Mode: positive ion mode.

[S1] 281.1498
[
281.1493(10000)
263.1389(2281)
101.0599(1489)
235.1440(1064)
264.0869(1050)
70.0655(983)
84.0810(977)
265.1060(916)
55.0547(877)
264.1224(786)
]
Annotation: C14H21N2O4+; most likely C14H20N2O4 as [M+H]+. No structure assigned. Confidence 0.84. RT = 2.2 min.
Annotated peaks: 281.1493 = C14H21N2O4+ precursor; 264.1224 = C14H18NO4+ (loss of NH3); 263.1389 = C14H19N2O3+ (loss of H2O); 235.1440 = C13H19N2O2+ (loss of CH2O2); 101.0599 = C5H9O2+; 84.0810 = C5H10N+; 70.0655 = C4H8N+; 55.0547 = C4H7+
Candidates for C14H20N2O4 [M+H]+, with the chance of each: 2-(5-aminopentanoylamino)-3-(4-hydroxyphenyl)propanoic acid, NCCCCC(=O)NC(Cc1ccc(O)cc1)C(=O)O, p=0.07; CC(=O)C(C=NCCN=CC(C(C)=O)=C(C)O)=C(C)O, p=0.06; other, p=0.87

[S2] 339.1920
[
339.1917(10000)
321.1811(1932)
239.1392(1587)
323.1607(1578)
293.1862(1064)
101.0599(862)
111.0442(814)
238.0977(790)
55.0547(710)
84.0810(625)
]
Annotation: C17H27N2O5+; most likely C17H26N2O5 as [M+H]+. No structure assigned. Confidence 0.80. RT = 2.2 min.
Annotated peaks: 339.1917 = C17H27N2O5+ precursor; 323.1607 = C16H23N2O5+ (loss of CH4); 321.1811 = C17H25N2O4+ (loss of H2O); 293.1862 = C16H25N2O3+ (loss of CH2O2); 239.1392 = C12H19N2O3+; 111.0442 = C6H7O2+; 101.0599 = C5H9O2+; 84.0810 = C5H10N+; 55.0547 = C4H7+
Candidates for C17H26N2O5 [M+H]+, with the chance of each: OCc1ccc(CNC2C3COC(O3)C(N3CCCCC3)C2O)o1, p=0.06; O=C(CC1CCC(NC(=O)C2CCC2)C(C(=O)O)O1)NCC1CC1 (in silico), p=0.05; COC(=O)c1ccc(OCC(O)CN2CCN(CCO)CC2)cc1, p=0.05; other, p=0.84

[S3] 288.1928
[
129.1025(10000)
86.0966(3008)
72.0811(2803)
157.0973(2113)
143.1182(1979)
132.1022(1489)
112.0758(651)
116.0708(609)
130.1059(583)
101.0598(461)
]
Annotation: C13H26N3O4+; most likely C13H25N3O4 as [M+H]+. No structure assigned. Likely class: Carboxylic acids and derivatives. Confidence 0.96. RT = 2.2 min.
Annotated peaks: 157.0973 = C7H13N2O2+; 143.1182 = C7H15N2O+; 132.1022 = C6H14NO2+; 129.1025 = C6H13N2O+; 116.0708 = C5H10NO2+; 112.0758 = C6H10NO+; 101.0598 = C5H9O2+; 86.0966 = C5H12N+; 72.0811 = C4H10N+
Candidates for C13H25N3O4 [M+H]+, with the chance of each: Gly-Val-Leu, CC(C)CC(NC(=O)C(NC(=O)CN)C(C)C)C(=O)O, p=0.32; Gly-Val-Ile, CCC(C)C(NC(=O)C(NC(=O)CN)C(C)C)C(=O)O, p=0.07; other, p=0.61

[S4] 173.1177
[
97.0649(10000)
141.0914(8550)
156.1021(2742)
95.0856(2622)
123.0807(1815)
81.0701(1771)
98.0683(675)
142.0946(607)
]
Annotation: C9H17O3+; most likely C9H16O3 as [M+H]+. No structure assigned. Confidence 0.96. RT = 2.2 min.
Annotated peaks: 141.0914 = C8H13O2+ (loss of CH4O); 123.0807 = C8H11O+ (loss of CH6O2); 97.0649 = C6H9O+ (loss of C3H8O2); 95.0856 = C7H11+ (loss of C2H6O3); 81.0701 = C6H9+ (loss of C3H8O3)
Candidates for C9H16O3 [M+H]+, with the chance of each: methyl 3-(oxan-3-yl)propanoate, COC(=O)CCC1CCCOC1, p=0.11; other, p=0.89

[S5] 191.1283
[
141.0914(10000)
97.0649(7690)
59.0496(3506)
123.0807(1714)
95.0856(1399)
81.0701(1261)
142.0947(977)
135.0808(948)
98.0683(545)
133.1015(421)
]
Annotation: C9H19O4+; most likely C9H18O4 as [M+H]+. No structure assigned. Confidence 0.96. RT = 2.2 min.
Annotated peaks: 141.0914 = C8H13O2+ (loss of CH6O2); 123.0807 = C8H11O+ (loss of CH8O3); 97.0649 = C6H9O+ (loss of C3H10O3); 95.0856 = C7H11+ (loss of C2H8O4); 81.0701 = C6H9+; 59.0496 = C3H7O+
Candidates for C9H18O4 [M+H]+, with the chance of each: 2-(methoxymethyl)-4,6-dimethyloxane-3,5-diol, COCC1OC(C)C(O)C(C)C1O, p=0.04; methyl (6S)-6,8-dihydroxyoctanoate, COC(=O)CCCCC(O)CCO, p=0.04; 2-(methoxymethyl)-5,6-dimethyloxane-3,4-diol, COCC1OC(C)C(C)C(O)C1O, p=0.04; other, p=0.88

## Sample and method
Organism: Homo sapiens
Acquired on: Q Exactive
Study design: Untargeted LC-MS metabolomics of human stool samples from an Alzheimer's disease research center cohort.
Material: stool
Study: U19 Stanford ADRC Samples
